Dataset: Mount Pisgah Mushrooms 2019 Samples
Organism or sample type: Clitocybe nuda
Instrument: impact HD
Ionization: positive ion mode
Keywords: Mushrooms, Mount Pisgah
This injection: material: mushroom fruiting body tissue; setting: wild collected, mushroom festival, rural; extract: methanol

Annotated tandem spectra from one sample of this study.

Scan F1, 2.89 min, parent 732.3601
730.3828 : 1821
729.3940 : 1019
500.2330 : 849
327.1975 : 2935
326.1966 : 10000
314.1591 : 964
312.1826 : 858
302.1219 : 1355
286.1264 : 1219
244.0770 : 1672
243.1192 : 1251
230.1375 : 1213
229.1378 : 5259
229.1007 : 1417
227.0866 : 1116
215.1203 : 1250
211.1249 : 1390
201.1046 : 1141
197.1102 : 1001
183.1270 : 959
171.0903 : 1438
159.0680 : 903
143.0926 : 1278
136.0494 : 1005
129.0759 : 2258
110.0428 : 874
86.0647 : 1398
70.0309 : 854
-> Level 4: C38H44F3N9O3 | [M+H]+.
Peaks:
m/z 143.0926 C5H11N4O+
m/z 201.1046 C6H15F2N2O3+
m/z 215.1203 C7H17F2N2O3+
m/z 314.1591 C14H19F3N5+
m/z 326.1966 C18H24N5O+

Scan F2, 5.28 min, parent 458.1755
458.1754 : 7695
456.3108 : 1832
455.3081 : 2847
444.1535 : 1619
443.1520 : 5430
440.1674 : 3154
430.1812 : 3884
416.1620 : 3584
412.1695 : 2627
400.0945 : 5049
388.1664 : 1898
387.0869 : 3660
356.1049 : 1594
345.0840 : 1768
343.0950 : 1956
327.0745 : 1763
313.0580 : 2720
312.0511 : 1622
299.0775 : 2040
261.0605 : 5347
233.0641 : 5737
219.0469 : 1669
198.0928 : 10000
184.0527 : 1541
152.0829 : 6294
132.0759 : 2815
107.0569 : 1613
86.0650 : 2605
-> Level 4: C21H21F2N7O3 | [M+H]+.
Peaks:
m/z 132.0759 C4H10N3O2+
m/z 152.0829 C4H11FN3O2+
m/z 219.0469 C10H5F2N4+
m/z 233.0641 C11H7F2N4+
m/z 299.0775 C12H9N7O3+•
m/z 312.0511 C14H7FN5O3+
m/z 327.0745 C15H10FN5O3+•
m/z 343.0950 C15H12FN6O3+
m/z 387.0869 C16H11F2N7O3+•
m/z 388.1664 C21H19FN7+ (H3FO3 lost)
m/z 400.0945 C17H12F2N7O3+ (C4H10 lost)
m/z 412.1695 C20H20F2N7O+ (CH2O2 lost)
m/z 416.1620 C19H20F2N7O2+ (C2H2O lost)
m/z 430.1812 C20H22F2N7O2+ (CO lost)
m/z 443.1520 C20H19F2N7O3+•
m/z 458.1754 C21H22F2N7O3+ (precursor)

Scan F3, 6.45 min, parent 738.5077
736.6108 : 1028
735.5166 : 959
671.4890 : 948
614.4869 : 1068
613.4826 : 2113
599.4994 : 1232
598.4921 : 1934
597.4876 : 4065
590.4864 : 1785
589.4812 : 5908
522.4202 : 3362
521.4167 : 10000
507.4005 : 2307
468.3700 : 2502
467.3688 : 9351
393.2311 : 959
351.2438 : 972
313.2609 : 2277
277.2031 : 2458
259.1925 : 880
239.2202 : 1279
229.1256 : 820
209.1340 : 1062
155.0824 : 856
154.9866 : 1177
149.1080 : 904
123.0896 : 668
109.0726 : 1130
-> Lipid: PE 36:5 (C41H72NO8P, [M+H]+).
Peaks:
m/z 155.0824 C5H16O3P+
m/z 277.2031 C17H27NO2+•
m/z 589.4812 C37H65O5+
m/z 597.4876 C39H65O4+

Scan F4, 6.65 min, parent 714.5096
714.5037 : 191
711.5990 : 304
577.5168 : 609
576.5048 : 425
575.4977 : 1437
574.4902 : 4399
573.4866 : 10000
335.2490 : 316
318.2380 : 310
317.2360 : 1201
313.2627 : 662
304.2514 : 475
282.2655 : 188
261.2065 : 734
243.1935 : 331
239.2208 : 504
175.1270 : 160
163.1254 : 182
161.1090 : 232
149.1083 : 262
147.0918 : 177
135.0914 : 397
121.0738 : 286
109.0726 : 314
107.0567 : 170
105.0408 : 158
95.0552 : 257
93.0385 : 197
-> PE 34:3, C39H72NO8P, [M+H]+; phosphatidylethanolamine by its class-specific fragments.
Peaks:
m/z 261.2065 C14H29O4+
m/z 317.2360 C20H31NO2+•
m/z 573.4866 C37H65O4+
m/z 577.5168 C37H69O4+
m/z 714.5037 C39H73NO8P+ (precursor)

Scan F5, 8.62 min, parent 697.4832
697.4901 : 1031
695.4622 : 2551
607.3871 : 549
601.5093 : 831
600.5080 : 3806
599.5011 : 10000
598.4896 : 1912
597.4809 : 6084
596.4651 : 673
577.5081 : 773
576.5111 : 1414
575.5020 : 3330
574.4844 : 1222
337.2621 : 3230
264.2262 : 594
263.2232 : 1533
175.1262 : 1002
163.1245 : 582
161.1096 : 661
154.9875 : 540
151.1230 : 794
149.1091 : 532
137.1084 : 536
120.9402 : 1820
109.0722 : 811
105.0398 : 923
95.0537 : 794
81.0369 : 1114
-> Ion C39H70O8P+, likely [M+H]+ of C39H69O8P; structure open. Class: Glycerophospholipids. Confidence 0.91.
Peaks:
m/z 575.5020 C37H67O4+
m/z 576.5111 C37H68O4+•
m/z 599.5011 C39H67O4+ (H3PO4 lost)
m/z 600.5080 C39H68O4+•

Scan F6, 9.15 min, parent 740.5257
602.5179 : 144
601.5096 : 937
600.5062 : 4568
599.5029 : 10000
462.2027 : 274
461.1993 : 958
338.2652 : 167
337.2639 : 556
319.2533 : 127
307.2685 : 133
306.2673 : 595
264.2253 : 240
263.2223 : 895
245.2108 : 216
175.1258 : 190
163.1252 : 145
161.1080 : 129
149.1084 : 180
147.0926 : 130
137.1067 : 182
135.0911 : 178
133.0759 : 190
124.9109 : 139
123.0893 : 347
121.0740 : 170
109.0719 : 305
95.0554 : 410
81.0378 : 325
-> phosphatidylethanolamine; PE 36:4; C41H74NO8P; [M+H]+.
Peaks:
m/z 263.2223 C14H31O4+
m/z 599.5029 C39H67O4+

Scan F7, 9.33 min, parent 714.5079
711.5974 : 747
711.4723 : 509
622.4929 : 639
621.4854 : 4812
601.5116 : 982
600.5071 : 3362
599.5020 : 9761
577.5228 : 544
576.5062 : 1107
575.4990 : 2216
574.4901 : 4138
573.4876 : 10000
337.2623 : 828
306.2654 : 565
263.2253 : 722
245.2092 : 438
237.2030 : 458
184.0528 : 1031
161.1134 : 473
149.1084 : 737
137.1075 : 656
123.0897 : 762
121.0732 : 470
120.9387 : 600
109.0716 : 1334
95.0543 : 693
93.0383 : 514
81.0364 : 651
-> [M+H]+ of PE 34:3, C39H72NO8P (rule-based lipid annotation).
Peaks:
m/z 306.2654 C16H36NO4+
m/z 573.4876 C37H65O4+
m/z 621.4854 C34H70O7P+ (C5H3NO lost)

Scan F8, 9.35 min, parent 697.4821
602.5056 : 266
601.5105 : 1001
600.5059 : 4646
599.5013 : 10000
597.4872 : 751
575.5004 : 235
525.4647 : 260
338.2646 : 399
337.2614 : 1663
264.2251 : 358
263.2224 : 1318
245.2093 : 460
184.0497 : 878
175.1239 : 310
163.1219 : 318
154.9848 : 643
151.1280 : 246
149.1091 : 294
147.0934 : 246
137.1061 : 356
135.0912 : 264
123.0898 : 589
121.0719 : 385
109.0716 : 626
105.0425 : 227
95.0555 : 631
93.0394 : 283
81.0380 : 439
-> Ion C39H70O8P+, likely [M+H]+ of C39H69O8P; structure open. Class: Glycerophospholipids. Confidence 0.93.
Peaks:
m/z 263.2224 C14H31O4+
m/z 597.4872 C39H65O4+ (H5O4P lost)
m/z 599.5013 C39H67O4+ (H3PO4 lost)
